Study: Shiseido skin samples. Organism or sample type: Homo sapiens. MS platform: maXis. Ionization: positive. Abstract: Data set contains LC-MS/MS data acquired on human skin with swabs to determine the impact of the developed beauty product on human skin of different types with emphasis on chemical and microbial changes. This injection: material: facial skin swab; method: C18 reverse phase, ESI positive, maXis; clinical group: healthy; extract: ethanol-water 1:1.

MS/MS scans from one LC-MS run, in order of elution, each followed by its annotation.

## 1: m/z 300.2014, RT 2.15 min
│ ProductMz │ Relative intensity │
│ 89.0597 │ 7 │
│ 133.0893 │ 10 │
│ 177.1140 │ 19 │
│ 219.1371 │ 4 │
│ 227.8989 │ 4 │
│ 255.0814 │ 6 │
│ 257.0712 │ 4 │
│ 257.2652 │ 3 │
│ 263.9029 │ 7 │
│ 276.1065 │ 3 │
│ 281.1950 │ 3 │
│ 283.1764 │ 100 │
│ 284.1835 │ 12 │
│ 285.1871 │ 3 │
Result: Ion formula C12H30NO7+; adduct and structure open. Another ion of the same compound would help confirm this. (p = 0.92)

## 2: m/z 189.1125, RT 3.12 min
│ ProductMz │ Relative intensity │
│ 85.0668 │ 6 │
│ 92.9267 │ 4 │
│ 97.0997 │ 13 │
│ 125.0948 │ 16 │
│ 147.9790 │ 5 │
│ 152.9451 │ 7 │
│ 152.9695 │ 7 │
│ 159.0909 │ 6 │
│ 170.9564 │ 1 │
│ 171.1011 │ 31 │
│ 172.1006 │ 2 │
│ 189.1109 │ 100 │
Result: Fragments: 171.1011 C9H15O3+, 125.0948 C8H13O+, 97.0997 C7H13+. Ion C9H17O4+, likely [M+H]+ of C9H16O4; structure open. (p = 0.93).
Structure candidates for C9H16O4 [M+H]+, most likely first: Azelaic acid, O=C(O)CCCCCCCC(=O)O 23% | other 77%

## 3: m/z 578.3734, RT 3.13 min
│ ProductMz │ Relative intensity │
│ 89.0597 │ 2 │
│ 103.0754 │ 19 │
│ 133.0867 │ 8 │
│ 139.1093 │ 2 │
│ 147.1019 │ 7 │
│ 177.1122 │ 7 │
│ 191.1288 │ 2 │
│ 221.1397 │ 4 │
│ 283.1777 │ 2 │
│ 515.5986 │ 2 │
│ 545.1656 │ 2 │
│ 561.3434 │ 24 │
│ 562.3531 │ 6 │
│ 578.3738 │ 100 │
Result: Ion C25H56NO13+, likely [M+NH4]+ of C25H52O13; structure open. Class: Organooxygen compounds. (p = 0.91).
Structure candidates for C25H52O13 [M+NH4]+, most likely first: COCCOCCOCCOCCOCCOCCOCCOCCOCCOCCOCCOCCO 53% | other 47%

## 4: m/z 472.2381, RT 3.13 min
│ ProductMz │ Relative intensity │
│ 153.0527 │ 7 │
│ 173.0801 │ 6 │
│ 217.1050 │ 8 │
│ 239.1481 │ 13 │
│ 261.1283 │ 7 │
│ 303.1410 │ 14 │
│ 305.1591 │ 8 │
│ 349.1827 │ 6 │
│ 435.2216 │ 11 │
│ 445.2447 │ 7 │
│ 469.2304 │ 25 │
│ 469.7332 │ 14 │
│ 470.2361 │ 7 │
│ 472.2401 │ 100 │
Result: No confident match or formula.

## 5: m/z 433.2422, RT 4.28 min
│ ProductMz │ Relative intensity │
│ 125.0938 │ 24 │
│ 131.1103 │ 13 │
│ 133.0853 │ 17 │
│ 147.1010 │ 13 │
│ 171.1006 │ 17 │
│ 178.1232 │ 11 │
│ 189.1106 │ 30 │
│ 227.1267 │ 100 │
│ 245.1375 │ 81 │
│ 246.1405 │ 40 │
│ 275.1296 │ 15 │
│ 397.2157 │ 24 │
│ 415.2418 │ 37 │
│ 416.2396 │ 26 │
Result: Assigned ions: 245.1375 C12H21O5+, 227.1267 C12H19O4+, 189.1106 C9H17O4+. Best ion formula, uncertain: C21H37O9+.

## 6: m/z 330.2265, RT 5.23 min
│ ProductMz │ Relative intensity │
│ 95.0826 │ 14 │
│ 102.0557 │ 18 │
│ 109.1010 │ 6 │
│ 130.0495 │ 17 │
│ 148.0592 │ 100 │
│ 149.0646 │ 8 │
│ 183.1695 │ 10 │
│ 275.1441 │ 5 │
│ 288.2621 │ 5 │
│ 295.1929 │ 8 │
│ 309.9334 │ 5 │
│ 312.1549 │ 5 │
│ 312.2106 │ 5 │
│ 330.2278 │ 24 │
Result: Assigned ions: 148.0592 C5H10NO4+, 130.0495 C5H8NO3+, 102.0557 C4H8NO2+. Ion C17H32NO5+, likely [M+H]+ of C17H31NO5; structure open. Class: Carboxylic acids and derivatives. (p = 0.90).
Structure candidates for C17H31NO5 [M+H]+, most likely first: glutamate dodecanoic acid, CCCCCCCCCCCC(=O)NC(CCC(=O)O)C(=O)O 20% | 2-(dodecanoylamino)-4-methoxy-4-oxobutanoic acid, CCCCCCCCCCCC(=O)NC(CC(=O)OC)C(=O)O 12% | 3-(dodecanoylamino)-4-methoxy-4-oxobutanoic acid, CCCCCCCCCCCC(=O)NC(CC(=O)O)C(=O)OC 7% | other 61%

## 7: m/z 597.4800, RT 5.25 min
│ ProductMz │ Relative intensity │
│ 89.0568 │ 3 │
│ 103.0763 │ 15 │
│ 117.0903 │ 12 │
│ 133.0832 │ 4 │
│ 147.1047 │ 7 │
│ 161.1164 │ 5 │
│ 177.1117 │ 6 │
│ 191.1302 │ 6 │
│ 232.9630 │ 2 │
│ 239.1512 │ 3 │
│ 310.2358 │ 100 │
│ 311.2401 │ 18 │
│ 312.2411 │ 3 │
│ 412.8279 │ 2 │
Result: [2M+Na]+ of C16H33NO3: Lauryl diethanolamide, CCCCCCCCCCCC(=O)N(CCO)CCO, or an isomer much like it. Class: Fatty Acyls. Another ion of the same compound would help confirm this. (p = 0.92)

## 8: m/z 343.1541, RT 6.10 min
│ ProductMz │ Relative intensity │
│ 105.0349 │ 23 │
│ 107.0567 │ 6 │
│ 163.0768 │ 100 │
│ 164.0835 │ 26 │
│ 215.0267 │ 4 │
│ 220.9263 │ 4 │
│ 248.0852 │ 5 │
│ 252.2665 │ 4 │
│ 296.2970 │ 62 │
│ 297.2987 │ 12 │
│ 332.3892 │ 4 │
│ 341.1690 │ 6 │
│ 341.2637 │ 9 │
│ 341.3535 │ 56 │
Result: [M+H]+ of C20H22O5: Di(propylene glycol) dibenzoate, CC(COCC(C)OC(=O)c1ccccc1)OC(=O)c1ccccc1, or an isomer much like it. Class: Benzene and substituted derivatives. (p = 0.90).
Structure candidates for C20H22O5 [M+H]+, most likely first: Di(propylene glycol) dibenzoate, CC(COCC(C)OC(=O)c1ccccc1)OC(=O)c1ccccc1 43% | 2-(2-benzoyloxypropoxy)propyl benzoate, CC(COC(=O)c1ccccc1)OCC(C)OC(=O)c1ccccc1 17% | 2-(1-benzoyloxypropan-2-yloxy)propyl benzoate, CC(COC(=O)c1ccccc1)OC(C)COC(=O)c1ccccc1 10% | 3-(3-benzoyloxypropoxy)propyl benzoate, O=C(OCCCOCCCOC(=O)c1ccccc1)c1ccccc1 7% | other 23%

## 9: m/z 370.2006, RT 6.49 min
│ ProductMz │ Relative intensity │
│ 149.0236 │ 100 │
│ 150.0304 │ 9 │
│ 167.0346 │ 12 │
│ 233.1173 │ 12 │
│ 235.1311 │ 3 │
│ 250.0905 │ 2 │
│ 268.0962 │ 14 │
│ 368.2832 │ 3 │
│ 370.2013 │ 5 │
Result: Fragments: 268.0962 C16H14NO3+, 233.1173 C14H17O3+, 149.0236 C8H5O3+. Ion formula C22H28NO4+; adduct and structure open. Class: Benzene and substituted derivatives. (p = 0.98)

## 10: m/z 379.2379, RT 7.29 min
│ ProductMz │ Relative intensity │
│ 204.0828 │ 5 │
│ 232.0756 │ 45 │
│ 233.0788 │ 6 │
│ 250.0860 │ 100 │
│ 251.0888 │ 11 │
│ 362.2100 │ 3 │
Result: C24H27NO2, [M+NH4]+: Octocrylene or an isomer (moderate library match). c1cccc(C(=C(C#N)C(=O)OCC(CC)CCCC)c2ccccc2)c1. Belongs to Benzene and substituted derivatives.

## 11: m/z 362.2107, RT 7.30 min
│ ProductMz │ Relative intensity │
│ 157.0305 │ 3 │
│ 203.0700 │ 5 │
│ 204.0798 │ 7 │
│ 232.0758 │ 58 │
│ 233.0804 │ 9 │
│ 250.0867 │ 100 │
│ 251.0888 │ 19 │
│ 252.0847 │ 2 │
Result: Ion formula C24H28NO2+; adduct and structure open. Another ion of the same compound would help confirm this. (p = 0.95)

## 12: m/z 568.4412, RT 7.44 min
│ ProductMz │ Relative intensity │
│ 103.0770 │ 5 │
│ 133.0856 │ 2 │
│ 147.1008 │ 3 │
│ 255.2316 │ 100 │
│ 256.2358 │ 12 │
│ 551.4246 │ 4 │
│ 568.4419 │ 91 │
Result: Peaks explained: 255.2316 C16H31O2+, 103.0770 C5H11O2+. Ion C29H62NO9+, likely [M+NH4]+ of C29H58O9; structure open. (p = 0.97).
Structure candidates for C29H58O9 [M+NH4]+, most likely first: CCCCCCCCCCCCCC(=O)OCCOCCOCCOCCOCCOCCOCCOC (in silico) 21% | other 79%

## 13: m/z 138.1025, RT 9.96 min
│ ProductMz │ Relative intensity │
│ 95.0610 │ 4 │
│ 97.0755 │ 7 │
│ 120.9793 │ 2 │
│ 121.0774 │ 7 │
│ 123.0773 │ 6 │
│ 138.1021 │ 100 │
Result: Ion formula C7H12N3+; adduct and structure open. (p = 0.99)
